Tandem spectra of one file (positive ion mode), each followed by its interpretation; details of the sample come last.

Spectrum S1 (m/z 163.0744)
High	105.0329 [C7H5O+ loss of C3H6O] / 163.0744 [precursor]
Low	105.0694 / 145.1003 / 135.0796 / 121.1004 / 107.0849
Result: Ion formula C10H11O2+; adduct and structure open. Observed at 424 s.

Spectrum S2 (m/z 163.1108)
High	163.1107 [precursor] / 107.0849 [C8H11+ loss of C3H4O] / 135.1160 [C10H15+ loss of CO]
Mid	145.1004 [C11H13+ loss of H2O] / 121.1005 [C9H13+ loss of C2H2O] / 105.0329 [C7H5O+ loss of C4H10] / 93.0694 [C7H9+ loss of C4H6O] / 100.0238 / 135.0798 [C9H11O+ loss of C2H4] / 69.0332 [C4H5O+ loss of C7H10]
Result: Ion formula C11H15O+; adduct and structure open. Observed at 432 s.

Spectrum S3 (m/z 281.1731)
High	95.0486 [C6H7O+] / 189.1263 [C13H17O+ loss of C3H8O3] / 151.0745 [C9H11O2+] / 231.1364 [C15H19O2+ loss of CH6O2] / 249.1104 / 249.1469 [C15H21O3+ loss of CH4O] / 191.1056 [C12H15O2+ loss of C4H10O2] / 99.0435 [C5H7O2+] / 231.1006
Mid	263.1626 [C16H23O3+ loss of H2O]
Result: Ion formula C16H25O4+; adduct and structure open. Observed at 433 s.

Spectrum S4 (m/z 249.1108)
High	249.1104 [precursor] / 135.0433 [C8H7O2+] / 231.1001 [C14H15O3+ loss of H2O] / 203.1054 [C13H15O2+ loss of CH2O2] / 99.0435 [C5H7O2+] / 95.0485 [C6H7O+] / 189.1262 / 123.0433 [C7H7O2+] / 231.1366 / 109.0642 [C7H9O+]
Result: Ion formula C14H17O4+; adduct and structure open. Co-elutes with S3, which gives this ion as a fragment: possibly formed in the source. Observed at 433 s.

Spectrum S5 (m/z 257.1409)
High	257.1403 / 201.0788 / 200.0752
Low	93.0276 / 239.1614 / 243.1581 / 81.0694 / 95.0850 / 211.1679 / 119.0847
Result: No annotation. Observed at 433 s.

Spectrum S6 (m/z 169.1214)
High	81.0695 [C6H9+ loss of C4H8O2] / 109.0642 [C7H9O+ loss of C3H8O] / 169.1214 [precursor] / 109.1006 [C8H13+ loss of C2H4O2] / 95.0486 [C6H7O+ loss of C4H10O] / 151.1110 [C10H15O+ loss of H2O] / 67.0540 [C5H7+] / 85.0643 [C5H9O+ loss of C5H8O] / 83.0487 [C5H7O+ loss of C5H10O] / 69.0696 [C5H9+]
Result: Ion formula C10H17O2+; adduct and structure open. Observed at 429 s.

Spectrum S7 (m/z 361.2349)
High	181.1213 [C11H17O2+]
Mid	343.1520 / 269.1252 / 60.0443 / 343.1894 / 107.0849 [C8H11+] / 95.0850 [C7H11+] / 301.1422
Low	135.1161 [C10H15+] / 315.1577
Result: Ion formula C22H33O4+; adduct and structure open. Observed at 434 s.

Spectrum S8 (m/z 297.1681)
High	247.1314 [C15H19O3+ loss of CH6O2] / 279.1579 [C16H23O4+ loss of H2O] / 233.1157 [C14H17O3+ loss of C2H8O2]
Mid	237.1465 [C14H21O3+ loss of C2H4O2] / 205.1212 [C13H17O2+ loss of C3H8O3] / 95.0486 [C6H7O+] / 163.1106 [C11H15O+] / 265.1420 [C15H21O4+ loss of CH4O] / 223.1305 / 219.1365 [C14H19O2+ loss of C2H6O3]
Result: Ion formula C16H25O5+; adduct and structure open. Observed at 433 s.

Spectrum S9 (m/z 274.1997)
High	239.1628 [C14H23O3+ loss of H2O + NH3] / 211.1681 [C13H23O2+ loss of CH5NO2]
Mid	121.1004 [C9H13+] / 175.1472 [C13H19+ loss of CH9NO4] / 57.0335 [C3H5O+] / 139.1111 [C9H15O+] / 197.1162 [C11H17O3+ loss of C3H11NO] / 95.0849 [C7H11+] / 221.1523 [C14H21O2+ loss of 2 H2O + NH3] / 99.0799 [C6H11O+]
Result: Ion C14H28NO4+, likely [M+NH4]+ of C14H24O4; structure open. Observed at 434 s.

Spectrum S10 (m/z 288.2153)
High	149.1317 [C11H17+] / 253.1783 [C15H25O3+ loss of H2O + NH3] / 109.1006 [C8H13+] / 235.1678 [C15H23O2+ loss of 2 H2O + NH3] / 189.1629 [C14H21+ loss of CH9NO4] / 217.1574 [C15H21O+ loss of H9NO3] / 271.1888 [C15H27O4+ loss of NH3] / 225.1834 [C14H25O2+ loss of CH5NO2] / 207.1732 [C14H23O+ loss of CH7NO3]
Mid	95.0849 [C7H11+]
Result: Ion C15H30NO4+, likely [M+NH4]+ of C15H26O4; structure open. Observed at 435 s.

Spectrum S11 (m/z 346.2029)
High	346.2026 [precursor] / 176.0730 [C7H14NO2S+] / 194.0835 [C7H16NO3S+] / 128.0699 [C6H10NO2+] / 110.0594 [C6H8NO+]
Mid	328.1920 [C17H30NO3S+ loss of H2O] / 159.0466 [C7H11O2S+] / 158.0625 [C7H12NOS+] / 261.1471 / 61.0106 [C2H5S+]
Result: Ion formula probably C17H32NO4S+. Observed at 431 s.

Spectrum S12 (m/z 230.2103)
High	177.1629 [C13H21+ loss of 2 H2O + NH3] / 195.1735 [C13H23O+ loss of H2O + NH3] / 97.1007 [C7H13+] / 69.0696 [C5H9+] / 83.0851 [C6H11+] / 121.1004 [C9H13+] / 95.0850 [C7H11+] / 212.1999 [C13H26NO+ loss of H2O] / 81.0695 [C6H9+] / 135.1161 [C10H15+ loss of C3H13NO2]
Result: Ion formula C13H28NO2+; adduct and structure open. Observed at 428 s.

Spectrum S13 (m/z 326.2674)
High	326.2676 [precursor] / 268.2257 [C16H30NO2+ loss of C3H6O] / 100.1116 [C6H14N+]
Mid	186.1480 [C10H20NO2+] / 154.1219 [C9H16NO+] / 309.1682 / 291.1575
Low	109.1007 [C8H13+] / 309.1315 / 95.0849 [C7H11+]
Result: Ion formula C19H36NO3+; adduct and structure open. Observed at 427 s.

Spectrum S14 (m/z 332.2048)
High	233.1159 [C14H17O3+ loss of C2H13NO3] / 265.1420 [C15H21O4+ loss of CH9NO2] / 205.1212 [C13H17O2+] / 251.1263 [C14H19O4+ loss of C2H11NO2]
Mid	187.1107 [C13H15O+] / 215.1054 [C14H15O2+] / 107.0850 [C8H11+] / 151.1109 [C10H15O+] / 109.1006 [C8H13+] / 247.1313 [C15H19O3+ loss of CH11NO3]
Result: Ion C16H30NO6+, likely [M+NH4]+ of C16H26O6; structure open. Observed at 430 s.

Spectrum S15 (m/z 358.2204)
High	291.1573 [C17H23O4+ loss of CH9NO2] / 309.1671 [C17H25O5+ loss of CH7NO] / 273.1470 [C17H21O3+ loss of CH11NO3]
Mid	231.1368 [C15H19O2+] / 323.1835 [C18H27O5+ loss of H2O + NH3] / 245.1524 [C16H21O2+] / 255.1366 [C17H19O2+] / 305.1732 [C18H25O4+ loss of 2 H2O + NH3] / 189.0895 [C12H13O2+] / 167.1058 [C10H15O2+]
Result: Ion formula C18H32NO6+; adduct and structure open. Observed at 426 s.

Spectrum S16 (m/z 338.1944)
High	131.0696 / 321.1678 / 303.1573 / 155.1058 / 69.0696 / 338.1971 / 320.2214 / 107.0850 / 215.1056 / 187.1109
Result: No confident match or formula. Observed at 424 s.

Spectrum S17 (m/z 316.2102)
High	249.1472 [C15H21O3+ loss of CH9NO2] / 263.1628 [C16H23O3+ loss of 2 H2O + NH3] / 281.1734 [C16H25O4+ loss of H2O + NH3] / 235.1676 [C15H23O2+ loss of CH7NO3] / 100.0751 / 113.0592 [C6H9O2+] / 221.1523 [C14H21O2+ loss of C2H9NO3] / 207.1370 [C13H19O2+] / 267.1218 / 115.0747 [C6H11O2+]
Result: Ion formula C16H30NO5+; adduct and structure open. Observed at 424 s.

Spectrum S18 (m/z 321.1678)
High	321.1661 [precursor] / 303.1571 [C18H23O4+ loss of H2O] / 139.0747 [C8H11O2+]
Mid	243.1370 [C16H19O2+ loss of C2H6O3] / 111.0798 [C7H11O+] / 261.1470 [C16H21O3+ loss of C2H4O2] / 275.1623 [C17H23O3+ loss of CH2O2] / 69.0696 [C5H9+] / 257.1523 [C17H21O2+ loss of CH2O2 + H2O] / 107.0850 [C8H11+]
Result: Ion formula C18H25O5+; adduct and structure open. Observed at 427 s.

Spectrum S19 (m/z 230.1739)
High	195.1370 [C12H19O2+ loss of H2O + NH3] / 85.0643 [C5H9O+] / 213.1472 [C12H21O3+ loss of NH3] / 177.1265 [C12H17O+ loss of 2 H2O + NH3]
Mid	216.1301 / 57.0699 [C4H9+] / 134.1037 / 135.1161 [C10H15+ loss of C2H9NO3] / 152.1145 / 86.0959
Result: Ion C12H24NO3+, likely [M+NH4]+ of C12H20O3; structure open. Observed at 432 s.

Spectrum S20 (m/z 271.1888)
High	149.1317 [C11H17+] / 109.1006 [C8H13+] / 217.1575 [C15H21O+ loss of 3 H2O] / 189.1627 [C14H21+ loss of CH6O4]
Mid	235.1679 [C15H23O2+ loss of 2 H2O] / 253.1786 [C15H25O3+ loss of H2O] / 95.0850 [C7H11+] / 119.0849 [C9H11+] / 115.0747 [C6H11O2+] / 107.0848 [C8H11+]
Result: Ion formula C15H27O4+; adduct and structure open. Observed at 434 s.

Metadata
Listed for the study as a whole: environmental samples, Synechococcus
Mass spectrometer: Q Exactive Plus
Preparation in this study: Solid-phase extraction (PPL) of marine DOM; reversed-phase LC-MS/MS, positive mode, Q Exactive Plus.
Sample metadata: method: positive mode MS2, Q Exactive Plus; material: marine dissolved organic matter mixed with algal extract
Study: DOM Inter-Laboratory-LCMS-2021-Lab030
